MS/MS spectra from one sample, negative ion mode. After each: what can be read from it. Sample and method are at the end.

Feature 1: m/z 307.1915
59.014  13 [C2H3O2-]
97.066  11 [C6H9O-]
123.046  8 [C7H7O2-]
125.097  13 [C8H13O-]
137.097  10 [C9H13O-]
163.113  14 [C11H15O-]
185.118  21 [C10H17O3-]
191.144  17 [C13H19O-]
209.118  15 [C12H17O3-]
225.113  8 [C12H17O4-]
245.191  37 [C17H25O-]
289.181  100 [C18H25O3-]
290.184  10
307.191  86 [precursor]
Ion formula C18H27O4-; adduct and structure open. Confidence 1.00. Collision energy 27.5.

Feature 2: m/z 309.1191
59.014  57 [C2H3O2-]
71.014  26 [C3H3O2-]
72.993  2 [C2HO3-]
83.014  2 [C4H3O2-]
83.050  2
85.030  7 [C4H5O2-]
89.024  23 [C3H5O3-]
101.024  19 [C4H5O3-]
101.061  2
113.025  10 [C5H5O3-]
119.035  10 [C4H7O4-]
129.056  15 [C6H9O3-]
147.066  9 [C6H11O4-]
309.119  100 [precursor]
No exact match. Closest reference: Trehalose, OCC1OC(OC2OC(CO)C(O)C(O)C2O)C(O)C(O)C1O ([M-H]- 341.1089), shifted by -31.9898 (-O2). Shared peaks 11, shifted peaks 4. Formula C12H22O9, [M-H]-. Suggests two oxygens fewer. Collision energy 27.5.

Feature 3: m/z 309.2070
99.009  12 [C4H3O3-]
111.082  12 [C7H11O-]
151.040  38 [C8H7O3-]
151.076  57 [C9H11O2-]
152.084  55 [C9H12O2-•]
184.074  11 [C9H12O4-•]
193.087  8 [C11H13O3-]
197.118  32 [C11H17O3-]
209.155  100 [C13H21O2-]
210.158  9
252.100  18
265.181  23 [C16H25O3-]
291.197  23 [C18H27O3-]
309.207  31 [precursor]
Ion formula C18H29O4-; adduct and structure open. Confidence 1.00. Collision energy 27.5.

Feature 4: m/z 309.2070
57.034  4 [C3H5O-]
59.014  7 [C2H3O2-]
111.081  5 [C7H11O-]
151.076  5 [C9H11O2-]
181.123  5 [C11H17O2-]
195.139  8 [C12H19O2-]
197.118  14 [C11H17O3-]
209.154  7 [C13H21O2-]
211.134  6 [C12H19O3-]
221.155  8 [C14H21O2-]
273.185  5
291.197  51 [C18H27O3-]
292.200  5
309.207  100 [precursor]
Ion formula C18H29O4-; adduct and structure open. Confidence 1.00. Collision energy 27.5.

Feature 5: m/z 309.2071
59.014  7 [C2H3O2-]
83.014  7 [C4H3O2-]
125.097  8 [C8H13O-]
139.113  12 [C9H15O-]
151.076  7 [C9H11O2-]
163.113  8 [C11H15O-]
165.129  14 [C11H17O-]
197.118  11 [C11H17O3-]
209.118  41 [C12H17O3-]
209.154  11
247.207  14 [C17H27O-]
291.197  100 [C18H27O3-]
292.199  10
309.205  43 [precursor]
Ion formula C18H29O4-; adduct and structure open. Likely class: Fatty Acyls. Confidence 1.00. Collision energy 27.5.

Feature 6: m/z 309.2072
58.006  2
69.943  5
111.082  38 [C7H11O-]
169.124  7 [C10H17O2-]
197.118  100 [C11H17O3-]
198.121  5
199.134  4
211.134  9 [C12H19O3-]
227.129  5 [C12H19O4-]
263.201  3
265.181  2
273.187  3
291.197  18 [C18H27O3-]
309.207  35 [precursor]
Ion formula C18H29O4-; adduct and structure open. Confidence 1.00. Collision energy 27.5.

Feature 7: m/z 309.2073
59.014  4 [C2H3O2-]
111.082  3
121.102  13 [C9H13-]
125.097  10 [C8H13O-]
137.097  3
167.145  3
171.103  5 [C9H15O3-]
185.118  13 [C10H17O3-]
197.118  8 [C11H17O3-]
211.134  72 [C12H19O3-]
212.137  5
291.197  100 [C18H27O3-]
292.200  11
309.207  10 [precursor]
Ion formula C18H29O4-; adduct and structure open. Likely class: Fatty Acyls. Confidence 1.00. Collision energy 27.5.

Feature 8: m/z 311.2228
58.006  10
59.014  3 [C2H3O2-]
109.066  2 [C7H9O-]
127.077  7 [C7H11O2-]
127.113  2 [C8H15O-]
171.103  4 [C9H15O3-]
183.139  26 [C11H19O2-]
201.113  16 [C10H17O4-]
211.134  2 [C12H19O3-]
213.150  7 [C12H21O3-]
241.145  6 [C13H21O4-]
275.201  2
293.213  9 [C18H29O3-]
311.223  100 [precursor]
Ion formula C18H31O4-; adduct and structure open. Likely class: Fatty Acyls. Confidence 1.00. Collision energy 27.5.

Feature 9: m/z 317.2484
122.037  25 [C7H6O2-•]
123.040  1
124.017  1
135.045  9 [C8H7O2-]
136.017  4
149.061  2 [C9H9O2-]
177.092  2 [C11H13O2-]
191.108  1 [C12H15O2-]
219.139  1
317.248  100 [precursor]
C21H33O2-; most likely C21H34O2 as [M-H]-. No structure assigned. Likely class: Phenols. Confidence 1.00. Collision energy 27.5.
Chance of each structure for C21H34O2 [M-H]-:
- Urushiol II, CCCCCCC=CCCCCCCCc1cccc(O)c1O 0.30
- none of these 0.70

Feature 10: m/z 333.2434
108.022  3 [C6H4O2-•]
122.037  21 [C7H6O2-•]
123.041  1
124.016  1
135.045  7 [C8H7O2-]
136.017  4 [C7H4O3-•]
149.061  1 [C9H9O2-]
235.134  18 [C14H19O3-]
236.137  1
259.170  1 [C17H23O2-]
315.233  9 [C21H31O2-]
316.236  1
331.227  3
333.243  100 [precursor]
C21H33O3-; most likely C21H34O3 as [M-H]-. No structure assigned. Confidence 0.96. Collision energy 27.5.

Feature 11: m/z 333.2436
108.022  5 [C6H4O2-•]
121.030  1
122.037  25 [C7H6O2-•]
123.041  1
124.016  1
135.045  3 [C8H7O2-]
136.017  3 [C7H4O3-•]
233.154  1
331.228  1
333.243  100 [precursor]
C21H33O3-; most likely C21H34O3 as [M-H]-. No structure assigned. Confidence 0.99. Collision energy 27.5.

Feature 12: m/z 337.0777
59.014  4 [C2H3O2-]
71.014  4 [C3H3O2-]
85.030  9 [C4H5O2-]
93.035  6
99.009  6 [C4H3O3-]
113.024  7 [C5H5O3-]
113.996  20 [C4H2O4-•]
115.004  9 [C4H3O4-]
129.019  4 [C5H5O4-]
157.014  5 [C6H5O5-]
174.017  18 [C6H6O6-•]
191.056  7
277.057  23 [C10H13O9-]
337.078  100 [precursor]
Formula C12H18O11, ion [M-H]-. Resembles ascorbyl glucoside (O=C1OC(C(O)CO)C(O)=C1OC1OC(CO)C(O)C(O)C1O) but not peak for peak; possibly an isomer. Collision energy 27.5.

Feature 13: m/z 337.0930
67.019  5
85.030  6
87.009  7
93.035  24 [C6H5O-]
111.045  4 [C6H7O2-]
119.050  10
163.040  8 [C9H7O3-]
173.045  10 [C7H9O5-]
191.056  100 [C7H11O6-]
192.060  5
337.093  3 [precursor]
Tentative: 1,3,4-trihydroxy-5-[(E)-3-(4-hydroxyphenyl)prop-2-enoyl]oxycyclohexane-1-carboxylic acid (C16H18O8, [M-H]-), O=C(C=Cc1ccc(O)cc1)OC1CC(O)(C(=O)O)CC(O)C1O, or a close isomer. Collision energy 27.5.

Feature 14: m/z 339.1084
71.014  10 [C3H3O2-]
99.009  3
107.014  10
111.009  3
123.009  6
125.024  65 [C6H5O3-]
126.028  3
139.004  5
140.012  5
151.004  3
168.006  7
169.014  100 [C7H5O5-]
170.017  4
339.108  39 [precursor]
C16H19O8-; most likely C16H20O8 as [M-H]-. No structure assigned. Confidence 0.99. Collision energy 27.5.

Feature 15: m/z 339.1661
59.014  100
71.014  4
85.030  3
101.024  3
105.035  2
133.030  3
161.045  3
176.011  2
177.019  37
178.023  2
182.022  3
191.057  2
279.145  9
No confident match or formula. Collision energy 27.5.

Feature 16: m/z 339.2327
108.022  2
122.037  36 [C7H6O2-•]
123.009  1
123.041  2
124.017  3
135.045  28 [C8H7O2-]
136.017  8
136.049  1
149.061  5 [C9H9O2-]
177.093  2 [C11H13O2-]
183.012  2
191.108  2 [C12H15O2-]
337.217  3
339.233  100 [precursor]
C23H31O2-; most likely C23H32O2 as [M-H]-. No structure assigned. Confidence 0.97. Collision energy 27.5.

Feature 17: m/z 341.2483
69.905  2
108.022  1
121.029  1
122.037  25 [C7H6O2-•]
124.017  2
135.045  19 [C8H7O2-]
136.017  6
149.061  4 [C9H9O2-]
177.093  3 [C11H13O2-]
191.108  3 [C12H15O2-]
205.123  2 [C13H17O2-]
311.202  1
339.232  4
341.248  100 [precursor]
C23H33O2-; most likely C23H34O2 as [M-H]-. No structure assigned. Confidence 0.99. Collision energy 27.5.
Chance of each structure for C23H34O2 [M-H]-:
- 5-((8Z,11Z,14Z)-heptadeca-8,11,14-trien-1-yl)resorcinol, CCC=CCC=CCC=CCCCCCCCc1cc(O)cc(O)c1 0.08
- 3-heptadeca-8,11,14-trienylbenzene-1,2-diol, CCC=CCC=CCC=CCCCCCCCc1cccc(O)c1O 0.06
- none of these 0.86

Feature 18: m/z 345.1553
59.014  100 [C2H3O2-]
71.014  87 [C3H3O2-]
73.030  16 [C3H5O2-]
83.014  9 [C4H3O2-]
85.029  27 [C4H5O2-]
89.024  50 [C3H5O3-]
95.014  7 [C5H3O2-]
99.009  8 [C4H3O3-]
101.024  51 [C4H5O3-]
113.024  34 [C5H5O3-]
119.035  22 [C4H7O4-]
121.102  21 [C9H13-]
161.046  16 [C6H9O5-]
345.155  48 [precursor]
C16H25O8-; most likely C16H26O8 as [M-H]-. No structure assigned. Confidence 0.99. Collision energy 27.5.

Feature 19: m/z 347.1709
59.014  100 [C2H3O2-]
71.014  98 [C3H3O2-]
73.029  25 [C3H5O2-]
83.014  9 [C4H3O2-]
85.030  33 [C4H5O2-]
89.024  60 [C3H5O3-]
99.009  8 [C4H3O3-]
101.024  71 [C4H5O3-]
113.025  42 [C5H5O3-]
119.035  25 [C4H7O4-]
161.046  44 [C6H9O5-]
179.056  11 [C6H11O6-]
185.118  9 [C10H17O3-]
347.171  48 [precursor]
C16H27O8-; most likely C16H28O8 as [M-H]-. No structure assigned. Confidence 0.95. Collision energy 27.5.

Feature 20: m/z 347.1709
59.014  97 [C2H3O2-]
71.014  100 [C3H3O2-]
73.029  24 [C3H5O2-]
83.014  11 [C4H3O2-]
85.029  36 [C4H5O2-]
89.024  60 [C3H5O3-]
101.024  79 [C4H5O3-]
113.024  43 [C5H5O3-]
119.035  28 [C4H7O4-]
143.035  9 [C6H7O4-]
161.045  44 [C6H9O5-]
179.056  14 [C6H11O6-]
185.118  12 [C10H17O3-]
347.171  69 [precursor]
C16H27O8-; most likely C16H28O8 as [M-H]-. No structure assigned. Confidence 0.95. Collision energy 27.5.

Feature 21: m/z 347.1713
59.014  100 [C2H3O2-]
71.014  75 [C3H3O2-]
73.030  9 [C3H5O2-]
83.014  5 [C4H3O2-]
85.030  19 [C4H5O2-]
89.025  72 [C3H5O3-]
95.014  7 [C5H3O2-]
101.025  47 [C4H5O3-]
113.025  31 [C5H5O3-]
119.035  27 [C4H7O4-]
143.035  5 [C6H7O4-]
161.046  19 [C6H9O5-]
179.056  8 [C6H11O6-]
347.171  14 [precursor]
C16H27O8-; most likely C16H28O8 as [M-H]-. No structure assigned. Confidence 0.96. Collision energy 27.5.

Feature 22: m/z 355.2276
69.906  1
108.022  4 [C6H4O2-•]
111.082  1 [C7H11O-]
122.037  19 [C7H6O2-•]
124.017  2
135.045  14 [C8H7O2-]
136.017  5 [C7H4O3-•]
149.061  3 [C9H9O2-]
191.108  1 [C12H15O2-]
205.124  2 [C13H17O2-]
231.140  1 [C15H19O2-]
243.139  1 [C16H19O2-]
259.170  4 [C17H23O2-]
355.228  100 [precursor]
C23H31O3-; most likely C23H32O3 as [M-H]-. No structure assigned. Confidence 0.97. Collision energy 27.5.

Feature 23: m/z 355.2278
108.022  5
122.037  51 [C7H6O2-•]
124.017  5
135.045  35 [C8H7O2-]
136.017  14 [C7H4O3-•]
149.060  6 [C9H9O2-]
259.169  3
297.187  3 [C20H25O2-]
311.202  16 [C21H27O2-]
312.204  4
325.217  6
337.217  54 [C23H29O2-]
338.222  9
355.227  100 [precursor]
C23H31O3-; most likely C23H32O3 as [M-H]-. No structure assigned. Confidence 0.97. Collision energy 27.5.

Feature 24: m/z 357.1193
59.014  43 [C2H3O2-]
71.014  22 [C3H3O2-]
85.029  4 [C4H5O2-]
89.025  19 [C3H5O3-]
101.024  13 [C4H5O3-]
108.022  5
113.025  6 [C5H5O3-]
119.036  7 [C4H7O4-]
151.040  7 [C8H7O3-]
162.032  69 [C9H6O3-•]
177.056  100 [C10H9O3-]
178.060  7
180.043  6
195.066  40 [C10H11O4-]
C16H21O9-; most likely C16H22O9 as [M-H]-. No structure assigned. Confidence 0.98. Collision energy 27.5.

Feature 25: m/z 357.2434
122.037  28 [C7H6O2-•]
135.045  22 [C8H7O2-]
136.017  9 [C7H4O3-•]
149.061  4 [C9H9O2-]
259.170  15 [C17H23O2-]
260.178  8
275.164  4
286.157  5 [C18H22O3-•]
287.165  6
288.173  11 [C18H24O3-•]
313.217  9
339.232  21 [C23H31O2-]
340.237  3
357.243  100 [precursor]
C23H33O3-; most likely C23H34O3 as [M-H]-. No structure assigned. Confidence 0.96. Collision energy 27.5.

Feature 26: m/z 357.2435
93.071  5 [C7H9-]
108.022  7
122.037  57 [C7H6O2-•]
135.045  43 [C8H7O2-]
136.017  15 [C7H4O3-•]
149.061  6 [C9H9O2-]
177.092  4 [C11H13O2-]
191.108  6 [C12H15O2-]
263.165  57 [C16H23O3-]
264.169  6
277.180  4
339.233  72 [C23H31O2-]
340.237  10
357.243  100 [precursor]
C23H33O3-; most likely C23H34O3 as [M-H]-. No structure assigned. Confidence 0.97. Collision energy 27.5.

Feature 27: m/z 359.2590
58.006  11
81.035  14 [C5H5O-]
99.045  23 [C5H7O2-]
119.050  11 [C8H7O-]
121.030  11 [C7H5O2-]
259.207  100 [C18H27O-]
260.210  14
271.207  14 [C19H27O-]
289.217  9 [C19H29O2-]
313.254  7 [C22H33O-]
323.237  9 [C23H31O-]
341.248  50 [C23H33O2-]
342.251  8
359.259  80 [precursor]
Ion formula C23H35O3-; adduct and structure open. Confidence 1.00. Collision energy 27.5.

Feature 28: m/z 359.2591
108.022  4
122.037  36 [C7H6O2-•]
124.017  3
135.045  19 [C8H7O2-]
136.016  7 [C7H4O3-•]
149.061  3 [C9H9O2-]
205.123  3 [C13H17O2-]
235.133  3 [C14H19O3-]
287.202  5 [C19H27O2-]
291.197  6 [C18H27O3-]
315.232  18 [C21H31O2-]
341.248  24 [C23H33O2-]
342.251  4
359.259  100 [precursor]
Ion formula C23H35O3-; adduct and structure open. Confidence 1.00. Collision energy 27.5.

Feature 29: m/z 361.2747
108.022  5 [C6H4O2-•]
121.030  1
122.037  26 [C7H6O2-•]
123.041  1
124.017  1
135.045  3 [C8H7O2-]
136.017  3 [C7H4O3-•]
361.275  100 [precursor]
C23H37O3-; most likely C23H38O3 as [M-H]-. No structure assigned. Confidence 0.97. Collision energy 27.5.

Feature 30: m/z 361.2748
108.022  3
122.037  30 [C7H6O2-•]
123.040  1
124.017  1
135.045  8 [C8H7O2-]
136.017  4 [C7H4O3-•]
205.123  1
219.139  1 [C14H19O2-]
275.202  7 [C18H27O2-]
291.197  5 [C18H27O3-]
343.264  7 [C23H35O2-]
344.268  2
359.258  4
361.275  100 [precursor]
C23H37O3-; most likely C23H38O3 as [M-H]-. No structure assigned. Confidence 0.98. Collision energy 27.5.

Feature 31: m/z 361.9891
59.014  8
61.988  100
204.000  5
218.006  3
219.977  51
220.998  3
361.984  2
No confident match or formula. Collision energy 27.5.

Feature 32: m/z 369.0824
55.019  4 [C3H3O-]
57.034  14 [C3H5O-]
59.014  4
71.014  8 [C3H3O2-]
83.014  9 [C4H3O2-]
85.029  88 [C4H5O2-]
101.024  9 [C4H5O3-]
111.009  34 [C5H3O3-]
119.050  7 [C8H7O-]
129.019  29 [C5H5O4-]
163.040  5 [C9H7O3-]
205.035  31 [C7H9O7-]
223.046  100 [C7H11O8-]
224.048  4
C16H17O10-; most likely C16H18O10 as [M-H]-. No structure assigned. Confidence 1.00. Collision energy 27.5.
Chance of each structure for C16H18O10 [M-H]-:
- COC(C(O)C(=O)O)C(O)C(OC(=O)C=Cc1ccc(O)cc1)C(=O)O (in silico) 0.09
- COC(C(OC(=O)C=Cc1ccc(O)cc1)C(=O)O)C(O)C(O)C(=O)O (in silico) 0.04
- none of these 0.87

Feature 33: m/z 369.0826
55.019  4 [C3H3O-]
57.035  17 [C3H5O-]
59.014  5 [C2H3O2-]
71.014  8 [C3H3O2-]
83.014  9 [C4H3O2-]
85.030  90 [C4H5O2-]
101.024  5 [C4H5O3-]
111.009  32 [C5H3O3-]
119.050  6 [C8H7O-]
129.020  32 [C5H5O4-]
163.040  6 [C9H7O3-]
205.036  33 [C7H9O7-]
223.046  100 [C7H11O8-]
224.049  5
C16H17O10-; most likely C16H18O10 as [M-H]-. No structure assigned. Confidence 1.00. Collision energy 27.5.
Chance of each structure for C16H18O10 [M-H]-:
- COC(C(O)C(=O)O)C(O)C(OC(=O)C=Cc1ccc(O)cc1)C(=O)O (in silico) 0.09
- COC(C(OC(=O)C=Cc1ccc(O)cc1)C(=O)O)C(O)C(O)C(=O)O (in silico) 0.04
- none of these 0.87

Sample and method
Study organism: Toxicodendron succedaneum
MS platform: Q Exactive
Data set: Reference metabolome of Toxicodendron succedaneum, several tissues, redundant spectra removed
